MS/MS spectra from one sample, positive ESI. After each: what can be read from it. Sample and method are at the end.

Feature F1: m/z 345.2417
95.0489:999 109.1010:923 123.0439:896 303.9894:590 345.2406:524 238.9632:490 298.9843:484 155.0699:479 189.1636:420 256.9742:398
The ion is C22H33O3+. RT = 89 s.
Fragment ions: 345.2406 precursor | 189.1636 C14H21+ | 155.0699 C8H11O3+ | 123.0439 C7H7O2+ | 109.1010 C8H13+ | 95.0489 C6H7O+

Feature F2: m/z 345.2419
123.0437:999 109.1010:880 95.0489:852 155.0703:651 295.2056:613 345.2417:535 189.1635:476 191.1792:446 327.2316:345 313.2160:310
The ion is C22H33O3+. RT = 111 s.
Fragment ions: 345.2417 precursor | 327.2316 C22H31O2+ loss of H2O | 313.2160 C21H29O2+ loss of CH4O | 295.2056 C21H27O+ loss of CH6O2 | 191.1792 C14H23+ | 189.1635 C14H21+ | 155.0703 C8H11O3+ | 123.0437 C7H7O2+ | 109.1010 C8H13+ | 95.0489 C6H7O+

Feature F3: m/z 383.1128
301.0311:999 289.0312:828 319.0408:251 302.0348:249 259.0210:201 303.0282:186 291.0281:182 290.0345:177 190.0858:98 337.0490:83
No annotation. RT = 91 s

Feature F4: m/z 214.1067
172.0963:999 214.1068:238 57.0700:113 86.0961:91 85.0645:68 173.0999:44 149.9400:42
The ion is C10H16NO4+. RT = 126 s.
Fragment ions: 214.1068 precursor | 172.0963 C8H14NO3+ loss of C2H2O | 86.0961 C5H12N+ | 85.0645 C5H9O+ | 57.0700 C4H9+

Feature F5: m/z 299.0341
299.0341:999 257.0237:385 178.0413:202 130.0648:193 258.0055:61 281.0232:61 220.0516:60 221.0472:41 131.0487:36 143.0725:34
The ion is C13H13Cl2N2O2+. RT = 90 s.
Fragment ions: 299.0341 precursor | 281.0232 C13H11Cl2N2O+ loss of H2O | 257.0237 C11H11Cl2N2O+ loss of C2H2O | 221.0472 C11H10ClN2O+ loss of C2H3ClO | 220.0516 C12H11ClNO+ loss of CH2ClNO | 178.0413 C10H9ClN+ | 131.0487 C9H7O+ | 130.0648 C9H8N+

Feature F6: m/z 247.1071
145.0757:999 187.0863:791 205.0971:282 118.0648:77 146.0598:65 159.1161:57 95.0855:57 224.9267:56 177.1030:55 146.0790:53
Ion C13H15N2O3+, likely [M+H]+ of C13H14N2O3; structure open. RT = 93 s.
Fragment ions: 205.0971 C11H13N2O2+ loss of C2H2O | 187.0863 C11H11N2O+ loss of C2H4O2 | 159.1161 C12H15+ loss of CN2O3 | 146.0598 C9H8NO+ | 145.0757 C9H9N2+ | 118.0648 C8H8N+ | 95.0855 C7H11+

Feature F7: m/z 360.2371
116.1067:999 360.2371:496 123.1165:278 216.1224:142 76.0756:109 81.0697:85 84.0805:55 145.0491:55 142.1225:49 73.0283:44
Ion C18H34NO6+, likely [M+H]+ of C18H33NO6; structure open. RT = 130 s.
Fragment ions: 360.2371 precursor | 216.1224 C10H18NO4+ | 145.0491 C6H9O4+ | 142.1225 C8H16NO+ | 123.1165 C9H15+ | 116.1067 C6H14NO+ | 84.0805 C5H10N+ | 81.0697 C6H9+ | 76.0756 C3H10NO+ | 73.0283 C3H5O2+

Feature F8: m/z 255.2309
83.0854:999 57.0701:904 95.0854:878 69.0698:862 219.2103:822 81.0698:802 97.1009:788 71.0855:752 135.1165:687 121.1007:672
The ion is C16H31O2+. RT = 112 s.
Fragment ions: 219.2103 C16H27+ loss of 2 H2O | 135.1165 C10H15+ | 121.1007 C9H13+ | 97.1009 C7H13+ | 95.0854 C7H11+ | 83.0854 C6H11+ | 81.0698 C6H9+ | 71.0855 C5H11+ | 69.0698 C5H9+ | 57.0701 C4H9+

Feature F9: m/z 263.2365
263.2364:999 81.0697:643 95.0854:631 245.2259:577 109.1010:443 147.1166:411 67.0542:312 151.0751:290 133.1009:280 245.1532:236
The ion is C18H31O+. RT = 113 s.
Fragment ions: 263.2364 precursor | 245.2259 C18H29+ loss of H2O | 147.1166 C11H15+ | 133.1009 C10H13+ | 109.1010 C8H13+ | 95.0854 C7H11+ | 81.0697 C6H9+ | 67.0542 C5H7+

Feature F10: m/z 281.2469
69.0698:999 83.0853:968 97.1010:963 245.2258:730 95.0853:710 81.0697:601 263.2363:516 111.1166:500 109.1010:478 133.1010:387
The ion is C18H33O2+. Class: Fatty Acyls. RT = 92 s.
Fragment ions: 263.2363 C18H31O+ loss of H2O | 245.2258 C18H29+ loss of 2 H2O | 133.1010 C10H13+ | 111.1166 C8H15+ | 109.1010 C8H13+ | 97.1010 C7H13+ | 95.0853 C7H11+ | 83.0853 C6H11+ | 81.0697 C6H9+ | 69.0698 C5H9+

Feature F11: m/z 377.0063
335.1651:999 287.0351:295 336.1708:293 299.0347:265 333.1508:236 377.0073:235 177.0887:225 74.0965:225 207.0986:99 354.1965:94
No annotation. RT = 101 s

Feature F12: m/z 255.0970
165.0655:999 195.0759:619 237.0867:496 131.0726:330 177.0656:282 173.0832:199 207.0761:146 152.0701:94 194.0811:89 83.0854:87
The ion is C11H15N2O5+. Class: Benzene and substituted derivatives. RT = 83 s.
Fragment ions: 237.0867 C11H13N2O4+ loss of H2O | 207.0761 C10H11N2O3+ loss of CH4O2 | 195.0759 C9H11N2O3+ loss of C2H4O2 | 194.0811 C10H12NO3+ loss of CH3NO2 | 177.0656 C9H9N2O2+ loss of C2H6O3 | 165.0655 C8H9N2O2+ loss of C3H6O3 | 152.0701 C8H10NO2+ | 131.0726 C9H9N+• | 83.0854 C6H11+

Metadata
Organism: Alternaria
MS platform: Q Exactive
This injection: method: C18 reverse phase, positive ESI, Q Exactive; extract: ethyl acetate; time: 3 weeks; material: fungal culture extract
Project: Chemical and Genetic Fungal Diversity
Accession: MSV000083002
